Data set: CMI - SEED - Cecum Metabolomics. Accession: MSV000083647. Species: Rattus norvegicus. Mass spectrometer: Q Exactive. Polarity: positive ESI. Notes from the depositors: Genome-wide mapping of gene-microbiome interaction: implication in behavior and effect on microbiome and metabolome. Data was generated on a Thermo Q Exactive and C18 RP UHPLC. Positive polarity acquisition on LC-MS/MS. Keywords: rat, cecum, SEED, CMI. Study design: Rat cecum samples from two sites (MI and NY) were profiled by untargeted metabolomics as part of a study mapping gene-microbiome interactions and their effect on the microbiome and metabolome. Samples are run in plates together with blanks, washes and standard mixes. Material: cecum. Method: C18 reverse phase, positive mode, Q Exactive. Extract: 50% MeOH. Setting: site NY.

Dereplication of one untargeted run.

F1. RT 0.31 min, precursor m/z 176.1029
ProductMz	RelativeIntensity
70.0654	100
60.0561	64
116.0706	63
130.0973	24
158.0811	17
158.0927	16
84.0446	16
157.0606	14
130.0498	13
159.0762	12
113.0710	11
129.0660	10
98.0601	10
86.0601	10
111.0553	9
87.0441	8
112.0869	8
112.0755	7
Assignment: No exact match. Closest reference: Arginine, N=C(N)NCCCC(N)C(=O)O ([M+H]+ 175.1190), shifted by +0.9840 (+O -HN). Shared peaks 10, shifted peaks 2. Formula C6H13N3O3, [M+H]+. The link is tentative.
Assigned peaks: 70.0654 C4H8N+; 98.0601 C5H8NO+; 112.0869 C5H10N3+; 113.0710 C5H9N2O+; 116.0706 C5H10NO2+; 130.0973 C5H12N3O+; 158.0927 C6H12N3O2+; 159.0762 C6H11N2O3+

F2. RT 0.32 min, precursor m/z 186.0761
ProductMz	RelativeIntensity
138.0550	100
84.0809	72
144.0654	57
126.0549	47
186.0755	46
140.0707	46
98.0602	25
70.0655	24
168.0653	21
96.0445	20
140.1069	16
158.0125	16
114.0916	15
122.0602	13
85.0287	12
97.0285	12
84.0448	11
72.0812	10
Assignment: Composition C8H12NO4+; not identified further.
Assigned peaks: 70.0655 C4H8N+; 72.0812 C4H10N+; 84.0448 C4H6NO+; 84.0809 C5H10N+; 85.0287 C4H5O2+; 96.0445 C5H6NO+; 97.0285 C5H5O2+; 98.0602 C5H8NO+; 114.0916 C6H12NO+; 122.0602 C7H8NO+; 126.0549 C6H8NO2+; 138.0550 C7H8NO2+; 140.0707 C7H10NO2+; 144.0654 C6H10NO3+; 168.0653 C8H10NO3+; 186.0755 C8H12NO4+ (precursor)

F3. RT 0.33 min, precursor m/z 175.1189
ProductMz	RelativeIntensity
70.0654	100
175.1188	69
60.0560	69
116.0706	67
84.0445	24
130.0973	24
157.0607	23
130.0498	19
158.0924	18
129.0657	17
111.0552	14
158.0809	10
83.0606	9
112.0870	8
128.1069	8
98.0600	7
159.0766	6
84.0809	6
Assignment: Level 3: C6H14N4O2 | [M+H]+ | Arginine or isomer | N=C(N)NCCCC(N)C(=O)O. Compound class: Organic acids and derivatives / Carboxylic acids and derivatives.
Assigned peaks: 70.0654 C4H8N+; 98.0600 C5H8NO+; 112.0870 C5H10N3+; 116.0706 C5H10NO2+; 130.0973 C5H12N3O+; 158.0924 C6H12N3O2+; 175.1188 C6H15N4O2+ (precursor)

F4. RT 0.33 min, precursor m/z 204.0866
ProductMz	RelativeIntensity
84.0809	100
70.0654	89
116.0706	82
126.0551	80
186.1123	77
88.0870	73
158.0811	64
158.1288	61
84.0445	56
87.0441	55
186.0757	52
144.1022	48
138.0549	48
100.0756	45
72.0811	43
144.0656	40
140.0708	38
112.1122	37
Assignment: Composition C8H14NO5+; not identified further.
Assigned peaks: 70.0654 C4H8N+; 72.0811 C4H10N+; 84.0445 C4H6NO+; 84.0809 C5H10N+; 87.0441 C4H7O2+; 100.0756 C5H10NO+; 116.0706 C5H10NO2+; 126.0551 C6H8NO2+; 138.0549 C7H8NO2+; 140.0708 C7H10NO2+; 144.0656 C6H10NO3+; 158.0811 C7H12NO3+; 186.0757 C8H12NO4+

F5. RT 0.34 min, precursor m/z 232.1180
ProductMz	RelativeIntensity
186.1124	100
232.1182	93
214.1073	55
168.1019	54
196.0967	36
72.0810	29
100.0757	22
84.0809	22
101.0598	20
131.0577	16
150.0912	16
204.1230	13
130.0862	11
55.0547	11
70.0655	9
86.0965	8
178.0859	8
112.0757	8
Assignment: Composition C10H18NO5+; not identified further. Likely class: Carboxylic acids and derivatives.
Assigned peaks: 55.0547 C4H7+; 70.0655 C4H8N+; 72.0810 C4H10N+; 84.0809 C5H10N+; 86.0965 C5H12N+; 100.0757 C5H10NO+; 101.0598 C5H9O2+; 112.0757 C6H10NO+; 130.0862 C6H12NO2+; 150.0912 C9H12NO+; 168.1019 C9H14NO2+; 178.0859 C10H12NO2+; 186.1124 C9H16NO3+; 196.0967 C10H14NO3+; 204.1230 C9H18NO4+; 214.1073 C10H16NO4+; 232.1182 C10H18NO5+ (precursor)
